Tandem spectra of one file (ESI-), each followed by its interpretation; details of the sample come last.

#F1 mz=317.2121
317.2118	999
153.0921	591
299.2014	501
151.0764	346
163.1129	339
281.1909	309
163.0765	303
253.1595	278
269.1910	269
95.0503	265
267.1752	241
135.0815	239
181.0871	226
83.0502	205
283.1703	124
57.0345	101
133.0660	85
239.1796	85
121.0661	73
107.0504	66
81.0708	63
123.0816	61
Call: Ion formula C20H29O3-; adduct and structure open. Confidence 1.00. CE 27.5.
Assigned peaks: 57.0345 C3H5O-; 81.0708 C6H9-; 83.0502 C5H7O-; 95.0503 C6H7O-; 107.0504 C7H7O-; 121.0661 C8H9O- loss of C12H20O2; 123.0816 C8H11O- loss of C12H18O2; 133.0660 C9H9O- loss of C11H20O2; 135.0815 C9H11O- loss of C11H18O2; 151.0764 C9H11O2- loss of C11H18O; 153.0921 C9H13O2- loss of C11H16O; 163.0765 C10H11O2- loss of C10H18O; 163.1129 C11H15O- loss of C9H14O2; 181.0871 C10H13O3- loss of C10H16; 253.1595 C18H21O- loss of C2H8O2; 267.1752 C19H23O- loss of CH6O2; 269.1910 C19H25O- loss of CH4O2; 281.1909 C20H25O- loss of 2 H2O; 283.1703 C19H23O2- loss of CH6O; 299.2014 C20H27O2- loss of H2O; 317.2118 precursor

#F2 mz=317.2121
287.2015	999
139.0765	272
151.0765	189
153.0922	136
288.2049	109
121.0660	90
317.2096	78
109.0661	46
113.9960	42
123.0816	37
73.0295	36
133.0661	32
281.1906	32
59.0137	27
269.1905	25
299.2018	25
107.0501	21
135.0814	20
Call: Ion formula C20H29O3-; adduct and structure open. Confidence 1.00. CE 27.5.
Assigned peaks: 109.0661 C7H9O-; 121.0660 C8H9O- loss of C12H20O2; 139.0765 C8H11O2- loss of C12H18O; 151.0765 C9H11O2- loss of C11H18O; 153.0922 C9H13O2- loss of C11H16O; 287.2015 C19H27O2- loss of CH2O; 317.2096 precursor

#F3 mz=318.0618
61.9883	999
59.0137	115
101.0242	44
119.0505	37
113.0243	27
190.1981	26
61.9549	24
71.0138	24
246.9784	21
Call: Best ion formula, uncertain: C15H12NO7-. Confidence 0.74. CE 27.5.
Assigned peaks: 59.0137 C2H3O2-; 101.0242 C4H5O3-

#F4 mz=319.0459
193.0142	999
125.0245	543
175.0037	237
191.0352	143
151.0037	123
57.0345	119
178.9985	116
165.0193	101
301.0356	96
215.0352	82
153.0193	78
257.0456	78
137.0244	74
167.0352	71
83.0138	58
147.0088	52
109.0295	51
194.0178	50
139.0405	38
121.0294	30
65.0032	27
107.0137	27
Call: Ion formula C15H11O8-; adduct and structure open. Confidence 1.00. CE 27.5.
Assigned peaks: 57.0345 C3H5O-; 83.0138 C4H3O2-; 109.0295 C6H5O2-; 125.0245 C6H5O3- loss of C9H6O5; 137.0244 C7H5O3- loss of C8H6O5; 153.0193 C7H5O4- loss of C8H6O4; 165.0193 C8H5O4- loss of C7H6O4; 167.0352 C8H7O4- loss of C7H4O4; 191.0352 C10H7O4- loss of C5H4O4; 193.0142 C9H5O5- loss of C6H6O3; 215.0352 C12H7O4- loss of C3H4O4; 257.0456 C14H9O5- loss of CH2O3; 301.0356 C15H9O7- loss of H2O

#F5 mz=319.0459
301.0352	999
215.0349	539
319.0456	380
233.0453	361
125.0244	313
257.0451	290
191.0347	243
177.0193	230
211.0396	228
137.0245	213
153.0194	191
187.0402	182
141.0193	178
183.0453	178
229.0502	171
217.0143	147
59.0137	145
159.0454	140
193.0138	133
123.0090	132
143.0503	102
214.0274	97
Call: Likely formula C15H12O8 ([M-H]-, ion C15H11O8-). Confidence 1.00. CE 27.5.
Assigned peaks: 59.0137 C2H3O2-; 125.0244 C6H5O3- loss of C9H6O5; 137.0245 C7H5O3- loss of C8H6O5; 141.0193 C6H5O4- loss of C9H6O4; 143.0503 C10H7O- loss of C5H4O7; 153.0194 C7H5O4- loss of C8H6O4; 159.0454 C10H7O2- loss of C5H4O6; 177.0193 C9H5O4- loss of C6H6O4; 183.0453 C12H7O2- loss of C3H4O6; 187.0402 C11H7O3- loss of C4H4O5; 191.0347 C10H7O4- loss of C5H4O4; 193.0138 C9H5O5- loss of C6H6O3; 211.0396 C13H7O3- loss of C2H4O5; 215.0349 C12H7O4- loss of C3H4O4; 229.0502 C13H9O4- loss of C2H2O4; 233.0453 C12H9O5- loss of C3H2O3; 257.0451 C14H9O5- loss of CH2O3; 301.0352 C15H9O7- loss of H2O; 319.0456 precursor

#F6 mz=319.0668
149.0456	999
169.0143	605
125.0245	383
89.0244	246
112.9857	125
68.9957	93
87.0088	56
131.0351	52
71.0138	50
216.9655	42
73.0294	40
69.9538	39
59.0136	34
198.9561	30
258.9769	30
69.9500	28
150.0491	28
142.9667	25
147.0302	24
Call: Ion formula C12H15O10-; adduct and structure open. Confidence 0.94. CE 27.5.
Assigned peaks: 71.0138 C3H3O2-; 73.0294 C3H5O2-; 87.0088 C3H3O3-; 89.0244 C3H5O3-; 125.0245 C6H5O3- loss of C6H10O7; 131.0351 C5H7O4- loss of C7H8O6; 149.0456 C5H9O5- loss of C7H6O5; 169.0143 C7H5O5- loss of C5H10O5

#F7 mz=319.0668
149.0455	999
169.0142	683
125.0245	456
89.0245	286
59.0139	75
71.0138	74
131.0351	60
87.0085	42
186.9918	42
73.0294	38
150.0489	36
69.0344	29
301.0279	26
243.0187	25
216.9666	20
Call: Ion formula C12H15O10-; adduct and structure open. Confidence 0.94. CE 27.5.
Assigned peaks: 59.0139 C2H3O2-; 71.0138 C3H3O2-; 87.0085 C3H3O3-; 89.0245 C3H5O3-; 125.0245 C6H5O3- loss of C6H10O7; 131.0351 C5H7O4- loss of C7H8O6; 149.0455 C5H9O5- loss of C7H6O5; 169.0142 C7H5O5- loss of C5H10O5

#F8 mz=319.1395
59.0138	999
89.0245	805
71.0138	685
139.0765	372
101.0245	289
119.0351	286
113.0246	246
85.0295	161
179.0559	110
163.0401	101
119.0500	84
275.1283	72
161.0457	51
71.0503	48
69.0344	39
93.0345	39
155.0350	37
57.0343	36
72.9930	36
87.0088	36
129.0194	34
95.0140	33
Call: Ion formula C14H23O8-; adduct and structure open. Confidence 1.00. CE 27.5.
Assigned peaks: 59.0138 C2H3O2-; 71.0138 C3H3O2-; 71.0503 C4H7O-; 85.0295 C4H5O2-; 89.0245 C3H5O3-; 101.0245 C4H5O3-; 113.0246 C5H5O3-; 119.0351 C4H7O4-; 119.0500 C8H7O-; 139.0765 C8H11O2- loss of C6H12O6; 161.0457 C6H9O5- loss of C8H14O3; 163.0401 C9H7O3- loss of C5H16O5; 179.0559 C6H11O6- loss of C8H12O2

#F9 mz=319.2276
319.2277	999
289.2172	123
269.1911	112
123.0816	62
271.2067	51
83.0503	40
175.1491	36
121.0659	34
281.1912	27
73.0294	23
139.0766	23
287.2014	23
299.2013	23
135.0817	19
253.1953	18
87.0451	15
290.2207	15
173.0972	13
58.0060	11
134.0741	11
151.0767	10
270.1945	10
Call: Likely formula C20H32O3 ([M-H]-, ion C20H31O3-). Confidence 0.99. CE 27.5.
Assigned peaks: 73.0294 C3H5O2-; 83.0503 C5H7O-; 87.0451 C4H7O2-; 121.0659 C8H9O- loss of C12H22O2; 123.0816 C8H11O- loss of C12H20O2; 135.0817 C9H11O- loss of C11H20O2; 139.0766 C8H11O2- loss of C12H20O; 151.0767 C9H11O2- loss of C11H20O; 173.0972 C12H13O- loss of C8H18O2; 175.1491 C13H19- loss of C7H12O3; 269.1911 C19H25O- loss of CH6O2; 271.2067 C19H27O- loss of CH4O2; 287.2014 C19H27O2- loss of CH4O; 289.2172 C19H29O2- loss of CH2O; 319.2277 precursor

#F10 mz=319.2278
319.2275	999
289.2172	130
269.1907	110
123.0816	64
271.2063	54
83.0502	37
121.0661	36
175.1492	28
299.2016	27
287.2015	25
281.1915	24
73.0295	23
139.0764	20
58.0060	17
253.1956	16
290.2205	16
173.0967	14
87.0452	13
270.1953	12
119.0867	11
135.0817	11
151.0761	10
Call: Likely formula C20H32O3 ([M-H]-, ion C20H31O3-). Confidence 0.99. CE 27.5.
Assigned peaks: 73.0295 C3H5O2-; 83.0502 C5H7O-; 87.0452 C4H7O2-; 119.0867 C9H11-; 121.0661 C8H9O- loss of C12H22O2; 123.0816 C8H11O- loss of C12H20O2; 135.0817 C9H11O- loss of C11H20O2; 139.0764 C8H11O2- loss of C12H20O; 151.0761 C9H11O2- loss of C11H20O; 173.0967 C12H13O- loss of C8H18O2; 175.1492 C13H19- loss of C7H12O3; 269.1907 C19H25O- loss of CH6O2; 271.2063 C19H27O- loss of CH4O2; 287.2015 C19H27O2- loss of CH4O; 289.2172 C19H29O2- loss of CH2O; 319.2275 precursor

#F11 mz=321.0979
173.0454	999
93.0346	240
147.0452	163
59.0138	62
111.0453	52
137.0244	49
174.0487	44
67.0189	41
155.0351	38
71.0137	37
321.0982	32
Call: Likely formula C16H18O7 ([M-H]-, ion C16H17O7-). Class: Organooxygen compounds. Confidence 0.98. CE 27.5.
Chance of each structure for C16H18O7 [M-H]-: 4-O-Cinnamoylquinic acid, O=C(C=Cc1ccccc1)OC1C(O)CC(O)(C(=O)O)CC1O: 0.08; O=C(C=Cc1ccccc1)OC(=O)C1(O)CC(O)C(O)C(O)C1: 0.05; not listed: 0.87
Assigned peaks: 59.0138 C2H3O2-; 67.0189 C4H3O-; 93.0346 C6H5O-; 111.0453 C6H7O2-; 137.0244 C7H5O3- loss of C9H12O4; 147.0452 C9H7O2- loss of C7H10O5; 173.0454 C7H9O5- loss of C9H8O2; 321.0982 precursor

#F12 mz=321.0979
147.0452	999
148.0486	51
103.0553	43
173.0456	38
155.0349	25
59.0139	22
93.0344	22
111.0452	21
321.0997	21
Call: Likely formula C16H18O7 ([M-H]-, ion C16H17O7-). Class: Organooxygen compounds. Confidence 1.00. CE 27.5.
Chance of each structure for C16H18O7 [M-H]-: 5-O-Cinnamoylquinic acid, O=C(C=Cc1ccccc1)OC1CC(O)(C(=O)O)CC(O)C1O (in silico): 0.07; O=C(C=Cc1ccccc1)OC(=O)C1(O)CC(O)C(O)C(O)C1: 0.04; not listed: 0.89
Assigned peaks: 103.0553 C8H7-; 147.0452 C9H7O2- loss of C7H10O5; 321.0997 precursor

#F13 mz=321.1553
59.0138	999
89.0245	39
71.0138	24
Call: Likely formula C14H26O8 ([M-H]-, ion C14H25O8-). Confidence 0.72. CE 27.5.
Assigned peaks: 59.0138 C2H3O2-

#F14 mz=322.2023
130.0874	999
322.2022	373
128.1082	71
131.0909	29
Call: Likely formula C18H29NO4 ([M-H]-, ion C18H28NO4-). Class: Carboxylic acids and derivatives. Confidence 0.98. CE 27.5.
Chance of each structure for C18H29NO4 [M-H]-: JA-L-Ile, CCC=CCC1C(=O)CCC1CC(=O)NC(C(=O)O)C(C)CC: 0.30; CCC=CCC1C(=O)CCC1CC(=O)NC(CC(C)C)C(=O)O: 0.13; not listed: 0.57
Assigned peaks: 128.1082 C7H14NO- loss of C11H14O3; 130.0874 C6H12NO2- loss of C12H16O2; 322.2022 precursor

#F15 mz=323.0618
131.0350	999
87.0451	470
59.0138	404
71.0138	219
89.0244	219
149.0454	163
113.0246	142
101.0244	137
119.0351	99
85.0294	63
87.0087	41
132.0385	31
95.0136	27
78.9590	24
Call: The ion is best explained as C11H15O11-. CE 27.5.
Assigned peaks: 59.0138 C2H3O2-; 71.0138 C3H3O2-; 85.0294 C4H5O2-; 87.0087 C3H3O3-; 87.0451 C4H7O2-; 89.0244 C3H5O3-; 101.0244 C4H5O3-; 113.0246 C5H5O3-; 119.0351 C4H7O4-; 131.0350 C5H7O4- loss of C6H8O7; 149.0454 C5H9O5- loss of C6H6O6

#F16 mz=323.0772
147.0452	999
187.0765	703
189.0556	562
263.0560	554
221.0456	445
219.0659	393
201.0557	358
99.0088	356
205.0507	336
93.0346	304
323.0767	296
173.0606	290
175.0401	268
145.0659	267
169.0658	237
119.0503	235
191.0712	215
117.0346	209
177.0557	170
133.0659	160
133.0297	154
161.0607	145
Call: Ion formula C15H15O8-; adduct and structure open. Confidence 1.00. CE 27.5.
Assigned peaks: 93.0346 C6H5O-; 99.0088 C4H3O3-; 117.0346 C8H5O-; 119.0503 C8H7O-; 133.0297 C8H5O2- loss of C7H10O6; 133.0659 C9H9O- loss of C6H6O7; 145.0659 C10H9O- loss of C5H6O7; 147.0452 C9H7O2- loss of C6H8O6; 161.0607 C10H9O2- loss of C5H6O6; 169.0658 C12H9O- loss of C3H6O7; 173.0606 C11H9O2- loss of C4H6O6; 175.0401 C10H7O3- loss of C5H8O5; 177.0557 C10H9O3- loss of C5H6O5; 187.0765 C12H11O2- loss of C3H4O6; 189.0556 C11H9O3- loss of C4H6O5; 191.0712 C11H11O3- loss of C4H4O5; 201.0557 C12H9O3- loss of C3H6O5; 205.0507 C11H9O4- loss of C4H6O4; 219.0659 C12H11O4- loss of C3H4O4; 221.0456 C11H9O5- loss of C4H6O3; 263.0560 C13H11O6- loss of C2H4O2; 323.0767 precursor

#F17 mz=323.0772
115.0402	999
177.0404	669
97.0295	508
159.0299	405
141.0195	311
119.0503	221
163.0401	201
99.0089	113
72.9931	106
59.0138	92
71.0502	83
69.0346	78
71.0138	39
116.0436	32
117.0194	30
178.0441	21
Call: Ion formula C15H15O8-; adduct and structure open. Class: Cinnamic acids and derivatives. Confidence 1.00. CE 27.5.
Assigned peaks: 59.0138 C2H3O2-; 69.0346 C4H5O-; 71.0502 C4H7O-; 72.9931 C2HO3-; 97.0295 C5H5O2-; 99.0089 C4H3O3-; 115.0402 C5H7O3-; 119.0503 C8H7O-; 141.0195 C6H5O4- loss of C9H10O4; 159.0299 C6H7O5- loss of C9H8O3; 163.0401 C9H7O3- loss of C6H8O5; 177.0404 C6H9O6- loss of C9H6O2

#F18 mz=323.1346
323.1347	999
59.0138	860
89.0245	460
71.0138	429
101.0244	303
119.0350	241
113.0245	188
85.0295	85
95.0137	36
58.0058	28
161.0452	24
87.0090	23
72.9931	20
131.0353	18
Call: Likely formula C13H24O9 ([M-H]-, ion C13H23O9-). Confidence 0.97. CE 27.5.
Assigned peaks: 59.0138 C2H3O2-; 71.0138 C3H3O2-; 85.0295 C4H5O2-; 89.0245 C3H5O3-; 95.0137 C5H3O2-; 101.0244 C4H5O3-; 113.0245 C5H5O3-; 119.0350 C4H7O4-; 323.1347 precursor

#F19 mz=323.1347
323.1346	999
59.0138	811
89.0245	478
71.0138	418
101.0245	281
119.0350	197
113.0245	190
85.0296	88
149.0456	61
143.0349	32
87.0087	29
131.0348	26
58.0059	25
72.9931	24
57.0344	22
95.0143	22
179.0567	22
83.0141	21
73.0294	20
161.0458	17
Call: Ion formula C13H23O9-; adduct and structure open. Confidence 1.00. CE 27.5.
Assigned peaks: 59.0138 C2H3O2-; 71.0138 C3H3O2-; 85.0296 C4H5O2-; 89.0245 C3H5O3-; 101.0245 C4H5O3-; 113.0245 C5H5O3-; 119.0350 C4H7O4-; 149.0456 C5H9O5- loss of C8H14O4; 323.1346 precursor

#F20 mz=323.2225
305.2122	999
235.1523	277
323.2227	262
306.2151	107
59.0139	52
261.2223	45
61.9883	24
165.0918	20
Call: Likely formula C19H32O4 ([M-H]-, ion C19H31O4-). Confidence 0.95. CE 27.5.
Assigned peaks: 59.0139 C2H3O2-; 261.2223 C18H29O- loss of CH2O3; 305.2122 C19H29O3- loss of H2O; 323.2227 precursor

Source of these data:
Species named by the depositors: Biancaea decapetala
MS platform: Q Exactive
Project: Reference metabolome of Biancaea decapetala, several tissues, redundant spectra removed
